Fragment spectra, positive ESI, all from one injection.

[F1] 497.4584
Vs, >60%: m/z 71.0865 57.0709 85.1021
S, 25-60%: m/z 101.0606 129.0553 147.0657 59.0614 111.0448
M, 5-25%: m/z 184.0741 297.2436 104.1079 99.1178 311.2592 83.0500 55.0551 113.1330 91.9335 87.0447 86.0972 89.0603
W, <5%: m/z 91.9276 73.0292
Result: The ion is C31H61O4+. Likely class: Fatty Acyls. Estimated probability 0.99. Retention 390 s.
Peak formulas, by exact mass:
  311.2592: C19H35O3+
  297.2436: C18H33O3+
  147.0657: C6H11O4+
  129.0553: C6H9O3+
  113.1330: C8H17+
  111.0448: C6H7O2+
  101.0606: C5H9O2+
  99.1178: C7H15+
  87.0447: C4H7O2+
  85.1021: C6H13+
  83.0500: C5H7O+
  71.0865: C5H11+
  57.0709: C4H9+
  55.0551: C4H7+

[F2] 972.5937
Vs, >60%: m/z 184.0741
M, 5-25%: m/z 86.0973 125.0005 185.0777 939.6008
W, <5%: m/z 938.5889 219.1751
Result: Unassigned. Retention 376 s.

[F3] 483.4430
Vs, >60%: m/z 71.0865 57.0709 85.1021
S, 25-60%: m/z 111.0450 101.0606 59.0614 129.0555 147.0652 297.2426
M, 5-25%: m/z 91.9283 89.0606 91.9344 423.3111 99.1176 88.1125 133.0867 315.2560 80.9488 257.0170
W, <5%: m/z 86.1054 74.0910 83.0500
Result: Likely formula C30H58O4 ([M+H]+, ion C30H59O4+). Likely class: Fatty Acyls. Estimated probability 0.97. Retention 380 s.
Structure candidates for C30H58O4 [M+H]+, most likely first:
  bis(10-methylundecyl) hexanedioate, CC(C)CCCCCCCCCOC(=O)CCCCC(=O)OCCCCCCCCCC(C)C: 0.24
  didodecyl hexanedioate, CCCCCCCCCCCCOC(=O)CCCCC(=O)OCCCCCCCCCCCC: 0.09
  bis(2-ethyldecyl) hexanedioate, CCCCCCCCC(CC)COC(=O)CCCCC(=O)OCC(CC)CCCCCCCC: 0.05
  bis(2-butyloctyl) hexanedioate, CCCCCCC(CCCC)COC(=O)CCCCC(=O)OCC(CCCC)CCCCCC: 0.04
  none of these: 0.58
Peak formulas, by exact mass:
  315.2560: C18H35O4+
  297.2426: C18H33O3+
  147.0652: C6H11O4+
  129.0555: C6H9O3+
  111.0450: C6H7O2+
  101.0606: C5H9O2+
  99.1176: C7H15+
  85.1021: C6H13+
  83.0500: C5H7O+
  71.0865: C5H11+
  57.0709: C4H9+

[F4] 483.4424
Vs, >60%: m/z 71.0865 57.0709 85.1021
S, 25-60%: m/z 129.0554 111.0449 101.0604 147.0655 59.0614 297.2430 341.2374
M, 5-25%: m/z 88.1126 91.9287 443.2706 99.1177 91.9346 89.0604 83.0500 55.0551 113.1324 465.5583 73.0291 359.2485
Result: Likely formula C30H58O4 ([M+H]+, ion C30H59O4+). Likely class: Fatty Acyls. Estimated probability 0.97. Retention 390 s.
Structure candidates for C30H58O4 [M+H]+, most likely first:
  bis(10-methylundecyl) hexanedioate, CC(C)CCCCCCCCCOC(=O)CCCCC(=O)OCCCCCCCCCC(C)C: 0.24
  didodecyl hexanedioate, CCCCCCCCCCCCOC(=O)CCCCC(=O)OCCCCCCCCCCCC: 0.09
  bis(2-ethyldecyl) hexanedioate, CCCCCCCCC(CC)COC(=O)CCCCC(=O)OCC(CC)CCCCCCCC: 0.05
  bis(2-butyloctyl) hexanedioate, CCCCCCC(CCCC)COC(=O)CCCCC(=O)OCC(CCCC)CCCCCC: 0.04
  none of these: 0.58
Peak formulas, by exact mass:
  297.2430: C18H33O3+
  147.0655: C6H11O4+
  129.0554: C6H9O3+
  113.1324: C8H17+
  111.0449: C6H7O2+
  101.0604: C5H9O2+
  99.1177: C7H15+
  85.1021: C6H13+
  83.0500: C5H7O+
  73.0291: C3H5O2+
  71.0865: C5H11+
  57.0709: C4H9+
  55.0551: C4H7+

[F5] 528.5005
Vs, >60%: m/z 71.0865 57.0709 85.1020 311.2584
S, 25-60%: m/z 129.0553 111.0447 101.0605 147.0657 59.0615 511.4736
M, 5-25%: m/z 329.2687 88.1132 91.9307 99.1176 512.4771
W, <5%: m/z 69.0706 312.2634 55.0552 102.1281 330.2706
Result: The ion is C32H66NO4+. Likely class: Fatty Acyls. Estimated probability 1.00. Retention 377 s.
Peak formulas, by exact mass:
  511.4736: C32H63O4+ (NH3 lost)
  329.2687: C19H37O4+
  147.0657: C6H11O4+
  129.0553: C6H9O3+
  111.0447: C6H7O2+
  101.0605: C5H9O2+
  99.1176: C7H15+
  85.1020: C6H13+
  71.0865: C5H11+
  69.0706: C5H9+
  57.0709: C4H9+

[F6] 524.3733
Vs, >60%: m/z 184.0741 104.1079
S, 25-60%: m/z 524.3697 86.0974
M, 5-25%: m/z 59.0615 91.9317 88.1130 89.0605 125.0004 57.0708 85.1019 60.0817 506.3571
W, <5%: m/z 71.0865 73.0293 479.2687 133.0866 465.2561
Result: LPC 18:0, C26H54NO7P, [M+H]+; lysophosphatidylcholine by its class-specific fragments. Retention 385 s.
Peak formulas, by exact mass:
  524.3697: C26H55NO7P+ precursor
  125.0004: C2H6O4P+
  104.1079: C5H14NO+
  88.1130: C5H14N+
  86.0974: C5H12N+
  85.1019: C6H13+
  73.0293: C3H5O2+
  71.0865: C5H11+
  60.0817: C3H10N+
  57.0708: C4H9+

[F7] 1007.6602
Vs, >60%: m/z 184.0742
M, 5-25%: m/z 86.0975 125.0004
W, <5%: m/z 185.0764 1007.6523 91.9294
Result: No confident match or formula. Retention 383 s.

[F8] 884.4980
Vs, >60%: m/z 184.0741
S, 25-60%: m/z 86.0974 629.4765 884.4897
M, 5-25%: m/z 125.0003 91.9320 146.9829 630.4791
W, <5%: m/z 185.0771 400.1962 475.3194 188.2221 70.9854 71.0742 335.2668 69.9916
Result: No confident match or formula. Retention 380 s.

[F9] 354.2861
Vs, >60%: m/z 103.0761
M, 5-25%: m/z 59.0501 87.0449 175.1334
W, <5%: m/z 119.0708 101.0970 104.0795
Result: Likely formula C17H36O6 ([M+NH4]+, ion C17H40NO6+). Likely class: Organooxygen compounds. Estimated probability 0.95. Retention 395 s.
Structure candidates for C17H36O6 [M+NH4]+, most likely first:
  CCCCOCCOCCOCOCCOCCOCCCC: 0.42
  none of these: 0.58
Peak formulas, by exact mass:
  175.1334: C9H19O3+
  103.0761: C5H11O2+
  87.0449: C4H7O2+
  59.0501: C3H7O+

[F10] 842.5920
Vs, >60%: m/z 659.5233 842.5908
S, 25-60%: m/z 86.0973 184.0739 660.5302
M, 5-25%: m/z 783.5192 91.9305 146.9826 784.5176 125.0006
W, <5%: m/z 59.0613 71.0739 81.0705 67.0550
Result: C44H86NNaO10P+ fits the precursor and fragments; [M+Na]+ of C44H86NO10P. Structure not assigned. Retention 391 s.
Peak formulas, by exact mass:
  842.5908: C44H86NNaO10P+ precursor
  784.5176: C40H76NNaO10P+ (C4H10 lost)
  783.5192: C41H77NaO10P+ (C3H9N lost)
  146.9826: C2H5NaO4P+
  86.0973: C5H12N+

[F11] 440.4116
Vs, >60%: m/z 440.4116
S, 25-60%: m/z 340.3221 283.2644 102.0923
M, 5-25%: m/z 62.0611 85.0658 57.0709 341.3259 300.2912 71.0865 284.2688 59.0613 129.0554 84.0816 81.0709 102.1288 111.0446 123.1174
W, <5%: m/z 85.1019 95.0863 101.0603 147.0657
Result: Likely formula C27H53NO3 ([M+H]+, ion C27H54NO3+). Estimated probability 0.94. Retention 385 s.
Structure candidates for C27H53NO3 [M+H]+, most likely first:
  CCCCCCCCCCCCCCCC(=O)OCCN1C(C)(C)CC(O)CC1(C)C (in silico): 0.20
  none of these: 0.80
Peak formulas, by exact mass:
  440.4116: C27H54NO3+ precursor
  340.3221: C21H42NO2+
  300.2912: C18H38NO2+
  283.2644: C18H35O2+
  129.0554: C6H9O3+
  123.1174: C9H15+
  111.0446: C6H7O2+
  102.1288: C6H16N+
  102.0923: C5H12NO+
  101.0603: C5H9O2+
  95.0863: C7H11+
  85.1019: C6H13+
  85.0658: C5H9O+
  84.0816: C5H10N+
  81.0709: C6H9+
  71.0865: C5H11+
  62.0611: C2H8NO+
  57.0709: C4H9+

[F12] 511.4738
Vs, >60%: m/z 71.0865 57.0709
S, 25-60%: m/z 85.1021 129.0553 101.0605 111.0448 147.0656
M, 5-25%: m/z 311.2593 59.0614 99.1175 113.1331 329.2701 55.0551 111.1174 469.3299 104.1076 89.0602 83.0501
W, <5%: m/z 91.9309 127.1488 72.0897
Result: The ion is C32H63O4+. Likely class: Fatty Acyls. Estimated probability 0.99. Retention 377 s.
Peak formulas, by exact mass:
  329.2701: C19H37O4+
  311.2593: C19H35O3+
  147.0656: C6H11O4+
  129.0553: C6H9O3+
  113.1331: C8H17+
  111.1174: C8H15+
  111.0448: C6H7O2+
  101.0605: C5H9O2+
  99.1175: C7H15+
  85.1021: C6H13+
  83.0501: C5H7O+
  71.0865: C5H11+
  57.0709: C4H9+
  55.0551: C4H7+

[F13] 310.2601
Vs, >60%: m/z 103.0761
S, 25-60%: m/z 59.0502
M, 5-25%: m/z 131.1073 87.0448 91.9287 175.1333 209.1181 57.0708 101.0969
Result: Likely formula C15H32O5 ([M+NH4]+, ion C15H36NO5+). Likely class: Organooxygen compounds. Estimated probability 0.97. Retention 381 s.
Structure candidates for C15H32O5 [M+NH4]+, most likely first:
  CCCCOCCOCCOCOCCOCCCC (in silico): 0.19
  none of these: 0.81
Peak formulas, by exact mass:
  131.1073: C7H15O2+
  103.0761: C5H11O2+
  101.0969: C6H13O+
  87.0448: C4H7O2+
  59.0502: C3H7O+
  57.0708: C4H9+

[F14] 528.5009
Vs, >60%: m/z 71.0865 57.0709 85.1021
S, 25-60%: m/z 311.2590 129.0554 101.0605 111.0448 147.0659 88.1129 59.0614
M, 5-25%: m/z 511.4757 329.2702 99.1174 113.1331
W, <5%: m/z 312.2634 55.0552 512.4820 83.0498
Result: The ion is C32H66NO4+. Likely class: Fatty Acyls. Estimated probability 1.00. Retention 386 s.
Peak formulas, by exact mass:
  511.4757: C32H63O4+ (NH3 lost)
  329.2702: C19H37O4+
  147.0659: C6H11O4+
  129.0554: C6H9O3+
  113.1331: C8H17+
  111.0448: C6H7O2+
  101.0605: C5H9O2+
  99.1174: C7H15+
  85.1021: C6H13+
  71.0865: C5H11+
  57.0709: C4H9+
  55.0552: C4H7+

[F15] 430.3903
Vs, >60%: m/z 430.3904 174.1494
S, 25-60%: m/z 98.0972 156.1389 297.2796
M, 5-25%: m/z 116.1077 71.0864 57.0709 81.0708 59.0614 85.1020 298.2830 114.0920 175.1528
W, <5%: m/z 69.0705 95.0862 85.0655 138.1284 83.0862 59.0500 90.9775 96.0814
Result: Likely formula C25H51NO4 ([M+H]+, ion C25H52NO4+). Likely class: Fatty Acyls. Estimated probability 0.97. Retention 378 s.
Structure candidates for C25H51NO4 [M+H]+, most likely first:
  CCCCCCCCCCCCCCCC(=O)OC(C)CN(CC(C)O)CC(C)O (in silico): 0.19
  none of these: 0.81
Peak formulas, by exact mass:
  430.3904: C25H52NO4+ precursor
  297.2796: C19H37O2+
  174.1494: C9H20NO2+
  156.1389: C9H18NO+
  138.1284: C9H16N+
  116.1077: C6H14NO+
  114.0920: C6H12NO+
  98.0972: C6H12N+
  96.0814: C6H10N+
  95.0862: C7H11+
  85.1020: C6H13+
  85.0655: C5H9O+
  83.0862: C6H11+
  81.0708: C6H9+
  71.0864: C5H11+
  69.0705: C5H9+
  59.0500: C3H7O+
  57.0709: C4H9+

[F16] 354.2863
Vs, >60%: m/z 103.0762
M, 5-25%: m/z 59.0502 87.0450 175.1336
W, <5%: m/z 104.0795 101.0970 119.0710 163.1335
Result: Likely formula C17H36O6 ([M+NH4]+, ion C17H40NO6+). Likely class: Organooxygen compounds. Estimated probability 0.95. Retention 386 s.
Structure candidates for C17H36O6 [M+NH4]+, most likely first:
  CCCCOCCOCCOCOCCOCCOCCCC: 0.42
  none of these: 0.58
Peak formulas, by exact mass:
  175.1336: C9H19O3+
  103.0762: C5H11O2+
  87.0450: C4H7O2+
  59.0502: C3H7O+

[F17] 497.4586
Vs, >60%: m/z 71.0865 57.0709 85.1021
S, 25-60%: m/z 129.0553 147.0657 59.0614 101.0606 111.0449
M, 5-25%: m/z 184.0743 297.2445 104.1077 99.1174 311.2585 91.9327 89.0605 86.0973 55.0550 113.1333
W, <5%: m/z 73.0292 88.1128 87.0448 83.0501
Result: The ion is C31H61O4+. Likely class: Fatty Acyls. Estimated probability 0.99. Retention 381 s.
Peak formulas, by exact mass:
  311.2585: C19H35O3+
  297.2445: C18H33O3+
  147.0657: C6H11O4+
  129.0553: C6H9O3+
  113.1333: C8H17+
  111.0449: C6H7O2+
  101.0606: C5H9O2+
  99.1174: C7H15+
  85.1021: C6H13+
  73.0292: C3H5O2+
  71.0865: C5H11+
  57.0709: C4H9+
  55.0550: C4H7+

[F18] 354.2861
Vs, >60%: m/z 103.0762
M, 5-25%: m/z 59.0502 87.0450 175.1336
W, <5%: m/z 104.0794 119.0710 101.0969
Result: Likely formula C17H36O6 ([M+NH4]+, ion C17H40NO6+). Likely class: Organooxygen compounds. Estimated probability 0.95. Retention 377 s.
Structure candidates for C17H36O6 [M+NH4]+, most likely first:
  CCCCOCCOCCOCOCCOCCOCCCC: 0.42
  none of these: 0.58
Peak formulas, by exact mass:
  175.1336: C9H19O3+
  103.0762: C5H11O2+
  87.0450: C4H7O2+
  59.0502: C3H7O+

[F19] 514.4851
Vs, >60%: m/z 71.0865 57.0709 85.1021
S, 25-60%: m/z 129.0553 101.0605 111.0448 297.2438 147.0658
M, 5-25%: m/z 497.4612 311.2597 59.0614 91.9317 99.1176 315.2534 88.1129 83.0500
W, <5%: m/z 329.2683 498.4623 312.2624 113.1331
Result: Likely formula C31H60O4 ([M+NH4]+, ion C31H64NO4+). Likely class: Fatty Acyls. Estimated probability 0.99. Retention 387 s.
Structure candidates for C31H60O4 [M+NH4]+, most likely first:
  1-O-dodecyl 6-O-tridecyl hexanedioate, CCCCCCCCCCCCCOC(=O)CCCCC(=O)OCCCCCCCCCCCC: 0.11
  CC(C)CCCCCCCCCCOC(=O)CCCCC(=O)OCCCCCCCCCC(C)C (in silico): 0.04
  none of these: 0.85
Peak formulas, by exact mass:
  497.4612: C31H61O4+ (NH3 lost)
  315.2534: C18H35O4+
  147.0658: C6H11O4+
  129.0553: C6H9O3+
  111.0448: C6H7O2+
  101.0605: C5H9O2+
  99.1176: C7H15+
  85.1021: C6H13+
  83.0500: C5H7O+
  71.0865: C5H11+
  57.0709: C4H9+

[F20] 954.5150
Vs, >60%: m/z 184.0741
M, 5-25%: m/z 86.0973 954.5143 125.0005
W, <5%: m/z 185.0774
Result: No annotation. Retention 385 s.

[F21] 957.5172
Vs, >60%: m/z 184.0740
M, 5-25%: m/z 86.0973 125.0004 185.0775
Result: Not annotated. Retention 394 s.

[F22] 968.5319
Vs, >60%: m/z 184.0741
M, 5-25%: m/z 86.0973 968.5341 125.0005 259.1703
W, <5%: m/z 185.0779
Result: No annotation. Retention 389 s.

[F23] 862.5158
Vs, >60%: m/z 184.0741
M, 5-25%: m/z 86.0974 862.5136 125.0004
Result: Unknown. Retention 389 s.

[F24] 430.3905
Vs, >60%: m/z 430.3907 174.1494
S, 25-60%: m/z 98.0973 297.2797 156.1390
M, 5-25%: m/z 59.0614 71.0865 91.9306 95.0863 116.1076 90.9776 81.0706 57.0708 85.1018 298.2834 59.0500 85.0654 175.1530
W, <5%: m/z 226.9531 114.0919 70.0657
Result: Likely formula C25H51NO4 ([M+H]+, ion C25H52NO4+). Likely class: Fatty Acyls. Estimated probability 0.97. Retention 391 s.
Structure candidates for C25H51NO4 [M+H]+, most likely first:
  CCCCCCCCCCCCCCCC(=O)OC(C)CN(CC(C)O)CC(C)O (in silico): 0.19
  none of these: 0.81
Peak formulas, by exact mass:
  430.3907: C25H52NO4+ precursor
  297.2797: C19H37O2+
  174.1494: C9H20NO2+
  156.1390: C9H18NO+
  116.1076: C6H14NO+
  114.0919: C6H12NO+
  98.0973: C6H12N+
  95.0863: C7H11+
  85.1018: C6H13+
  85.0654: C5H9O+
  81.0706: C6H9+
  71.0865: C5H11+
  70.0657: C4H8N+
  59.0500: C3H7O+
  57.0708: C4H9+

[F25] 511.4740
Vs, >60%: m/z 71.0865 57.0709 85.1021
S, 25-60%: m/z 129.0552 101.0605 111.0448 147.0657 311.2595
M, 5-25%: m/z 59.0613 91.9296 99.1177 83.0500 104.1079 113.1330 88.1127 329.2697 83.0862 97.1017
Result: The ion is C32H63O4+. Likely class: Fatty Acyls. Estimated probability 0.99. Retention 394 s.
Peak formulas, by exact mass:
  329.2697: C19H37O4+
  311.2595: C19H35O3+
  147.0657: C6H11O4+
  129.0552: C6H9O3+
  113.1330: C8H17+
  111.0448: C6H7O2+
  101.0605: C5H9O2+
  99.1177: C7H15+
  97.1017: C7H13+
  85.1021: C6H13+
  83.0862: C6H11+
  83.0500: C5H7O+
  71.0865: C5H11+
  57.0709: C4H9+

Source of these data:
Source: Homo sapiens
Mass spectrometer: Q-Exactive
Preparation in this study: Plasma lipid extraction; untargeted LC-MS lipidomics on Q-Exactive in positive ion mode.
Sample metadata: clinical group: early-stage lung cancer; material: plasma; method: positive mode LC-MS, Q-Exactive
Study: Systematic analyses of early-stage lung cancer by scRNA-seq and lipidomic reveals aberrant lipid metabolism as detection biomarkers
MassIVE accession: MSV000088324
